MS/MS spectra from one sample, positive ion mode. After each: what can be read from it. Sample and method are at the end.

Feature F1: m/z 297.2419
strong (>30%): 55.055 [C4H7+] 67.055 [C5H7+] 69.070 [C5H9+] 81.070 [C6H9+] 83.086 [C6H11+] 95.086 [C7H11+] 97.101 [C7H13+] 107.086 [C8H11+] 109.101 [C8H13+] 121.101 125.096 [C8H13O+] 135.117 [C10H15+]
medium (5-30%): 55.019 [C3H3O+] 57.034 57.071 [C4H9+] 69.034 [C4H5O+] 71.050 [C4H7O+] 79.055 [C6H7+] 91.054 [C7H7+] 93.070 [C7H9+] 97.065 [C6H9O+] 99.081 [C6H11O+] 119.086 [C9H11+] 123.117 [C9H15+] 133.101 [C10H13+] 135.080 137.133 [C10H17+] 145.101 [C11H13+] 147.117 [C11H15+] 149.133 [C11H17+] 159.117 [C12H15+] 279.231
weak (<5%): 105.070 [C8H9+] 137.096 153.128 [C10H17O+] 261.221
Result: FA 18:2;O, C18H32O3, [M+H]+ (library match). Belongs to fatty acid. RT 5.0 min.

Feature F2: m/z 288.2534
strong (>30%): 88.076 [C4H10NO+] 106.087 [C4H12NO2+]
medium (5-30%): 70.066 [C4H8N+] 227.200 [C14H27O2+]
weak (<5%): 57.071 [C4H9+] 71.086 [C5H11+] 95.086 [C7H11+]
Result: Level 2: Lauryl diethanolamide | C16H33NO3 | [M+H]+ | CCCCCCCCCCCC(=O)N(CCO)CCO The spectrum does not place double bonds or branches. RT 5.0 min.

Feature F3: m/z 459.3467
strong (>30%): 81.070 [C6H9+] 93.070 [C7H9+] 95.086 [C7H11+] 105.070 [C8H9+] 107.086 [C8H11+] 109.101 [C8H13+] 119.086 [C9H11+] 121.101 123.117 [C9H15+] 133.101 [C10H13+] 135.117 [C10H15+] 145.101 [C11H13+] 147.117 [C11H15+] 149.132 [C11H17+] 159.117 [C12H15+] 161.132 [C12H17+] 163.148 [C12H19+] 173.132 [C13H17+] 175.148 [C13H19+] 187.148 [C14H19+] 189.164 [C14H21+] 191.179 [C14H23+] 203.179 [C15H23+] 215.179 [C16H23+] 395.331 [C28H43O+]
medium (5-30%): 65.885 69.070 73.065 131.085 [C10H11+] 177.127 191.144 [C13H19O+] 192.183 201.164 [C15H21+] 205.159 [C14H21O+] 217.195 [C16H25+] 241.195
Result: [M+H]+ of C29H46O4. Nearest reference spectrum Platanic acid, CC(=O)C1CCC2(C(=O)O)CCC3(C)C(CCC4C5(C)CCC(O)C(C)(C)C5CCC43C)C12; the fit is partial, so an isomer is as likely. RT 5.2 min.

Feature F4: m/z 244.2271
strong (>30%): 62.061 [C2H8NO+]
medium (5-30%): 57.071 [C4H9+] 64.077 71.086 [C5H11+] 81.070 [C6H9+] 85.101 [C6H13+] 95.086 [C7H11+] 115.964 116.972 145.101 157.101 159.117 199.148 210.884 227.200 [C14H27O2+] 228.894 233.899 238.879
weak (<5%): 109.101 [C8H13+] 226.216 [C14H28NO+]
Result: Fragments are those of a N-acylethanolamine. Mass fits NAE 12:0, C14H29NO2, as [M+H]+. The spectrum gives chain length, not branching or attachment site. RT 5.2 min.

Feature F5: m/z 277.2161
strong (>30%): 67.055 [C5H7+] 79.055 [C6H7+] 81.070 [C6H9+] 93.070 [C7H9+] 95.086 [C7H11+] 107.086 [C8H11+] 121.101 135.117 [C10H15+] 149.132 [C11H17+]
medium (5-30%): 55.055 [C4H7+] 57.070 [C4H9+] 69.070 [C5H9+] 83.086 [C6H11+] 91.055 [C7H7+] 97.065 [C6H9O+] 97.102 [C7H13+] 105.070 [C8H9+] 108.089 109.065 [C7H9O+] 109.102 [C8H13+] 117.070 [C9H9+] 119.086 [C9H11+] 131.085 [C10H11+] 133.101 [C10H13+] 137.060 [C8H9O2+] 145.101 [C11H13+] 147.044 147.117 [C11H15+] 161.132 [C12H17+] 165.055 235.169 [C15H23O2+] 277.216 [C18H29O2+ precursor]
weak (<5%): 94.074 136.120
Result: FA 18:3;O, C18H30O3, [M+H-H2O]+ (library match). Class: fatty acid. RT 5.2 min.

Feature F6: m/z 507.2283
strong (>30%): 105.034 [C7H5O+ benzoyl] 117.070 [C9H9+] 238.122 [C16H16NO+]
medium (5-30%): 91.055 122.060 [C7H8NO+] 134.096 [C9H12N+] 224.107 [C15H14NO+] 239.126
Result: C32H30N2O4, seen as [M+H]+. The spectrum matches Asperphenamate, O=C(NC(COC(=O)C(Cc1ccccc1)NC(=O)c1ccccc1)Cc1ccccc1)c1ccccc1 (MSI level 2). Class: Organic acids and derivatives / Carboxylic acids and derivatives. RT 5.4 min.

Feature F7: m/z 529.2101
strong (>30%): 105.034 [C7H5O+] 238.123 [C16H16NO+] 292.094 [C16H15NNaO3+]
medium (5-30%): 117.070 [C9H9+] 122.060 [C7H8NO+] 142.063 239.126 260.104 293.098
weak (<5%): 118.074
Result: Tentative: Asperphenamate (C32H30N2O4, [M+Na]+), O=C(NC(COC(=O)C(Cc1ccccc1)NC(=O)c1ccccc1)Cc1ccccc1)c1ccccc1, or a close isomer. RT 5.4 min.

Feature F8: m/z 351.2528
strong (>30%): 67.055 [C5H7+] 71.086 [C5H11+] 79.055 [C6H7+] 81.070 [C6H9+] 93.070 [C7H9+] 95.086 [C7H11+] 99.081 107.086 [C8H11+] 121.101 135.117 [C10H15+] 151.112 179.143
medium (5-30%): 55.055 [C4H7+] 57.034 [C3H5O+] 69.070 [C5H9+] 83.050 [C5H7O+] 83.086 [C6H11+] 91.055 [C7H7+] 95.049 97.065 [C6H9O+] 105.070 [C8H9+] 107.050 109.101 [C8H13+] 119.086 [C9H11+] 133.101 [C10H13+] 139.112 145.102 147.117 [C11H15+] 159.117 161.133 163.112
weak (<5%): 123.117 [C9H15+] 127.112 137.096 149.133 [C11H17+] 277.216
Result: Tentative: 10-Gingerol (C21H34O4, [M+H]+), C(CCCCCC)CCC(O)CC(=O)CCc1ccc(O)c(OC)c1, or a close isomer. The spectrum does not place double bonds or branches. RT 5.4 min.

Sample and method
Organism: Euphorbiaceae
MS platform: Q-Exactive Plus
Preparation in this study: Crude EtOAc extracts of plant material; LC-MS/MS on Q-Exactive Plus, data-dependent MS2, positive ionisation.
Material: plant crude extract
Extract: ethyl acetate
Method: Q-Exactive Plus, ddMS2, positive mode
Setting: New Caledonia
Project: New Caledonian Euphorbiaceae part2
